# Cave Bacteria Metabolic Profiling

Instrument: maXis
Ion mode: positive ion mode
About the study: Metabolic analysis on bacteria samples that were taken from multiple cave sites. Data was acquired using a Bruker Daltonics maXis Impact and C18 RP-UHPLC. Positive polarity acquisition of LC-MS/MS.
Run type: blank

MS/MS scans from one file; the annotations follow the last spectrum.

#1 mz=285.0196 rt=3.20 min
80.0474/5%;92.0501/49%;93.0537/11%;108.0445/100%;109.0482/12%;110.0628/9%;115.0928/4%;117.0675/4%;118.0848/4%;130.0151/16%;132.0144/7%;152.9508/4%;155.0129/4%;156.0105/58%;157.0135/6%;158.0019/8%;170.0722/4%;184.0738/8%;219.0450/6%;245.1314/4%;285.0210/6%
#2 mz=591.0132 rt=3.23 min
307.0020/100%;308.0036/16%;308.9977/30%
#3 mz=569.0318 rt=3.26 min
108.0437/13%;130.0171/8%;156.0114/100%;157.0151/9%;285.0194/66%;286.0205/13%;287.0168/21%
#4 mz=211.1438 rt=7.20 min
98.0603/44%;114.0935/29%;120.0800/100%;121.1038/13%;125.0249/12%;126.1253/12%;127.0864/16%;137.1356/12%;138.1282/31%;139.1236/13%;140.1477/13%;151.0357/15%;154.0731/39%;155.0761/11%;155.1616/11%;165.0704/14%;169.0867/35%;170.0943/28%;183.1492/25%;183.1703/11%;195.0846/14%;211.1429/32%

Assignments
1 (285.0196): Formula C10H9ClN4O2S, ion [M+H]+. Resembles Sulfachloropyridazine (Nc1ccc(S(=O)(=O)Nc2ccc(Cl)nn2)cc1) but not peak for peak; possibly an isomer.
Fragment ions: 92.0501 = C6H6N+; 108.0445 = C6H6NO+; 130.0151 = C4H5ClN3+; 156.0105 = C6H6NO2S+; 285.0210 = C10H10ClN4O2S+ (precursor)
2 (591.0132): The ion is C20H18Cl2N8NaO4S2+. Likely class: Benzene and substituted derivatives. (p = 0.97)
3 (569.0318): The ion is C20H19Cl2N8O4S2+. Likely class: Benzene and substituted derivatives.
Fragment ions: 108.0437 = C6H6NO+
4 (211.1438): The ion is C11H19N2O2+. (p = 0.95).
Fragment ions: 98.0603 = C5H8NO+; 120.0800 = C8H10N+; 127.0864 = C6H11N2O+; 138.1282 = C9H16N+; 139.1236 = C8H15N2+; 183.1492 = C10H19N2O+; 211.1429 = C11H19N2O2+ (precursor)
Candidates for C11H18N2O2 [M+H]+, with the chance of each: Cyclo(proline-leucine), CC(C)CC1NC(=O)C2CCCN2C1=O (0.35); none of these (0.65)
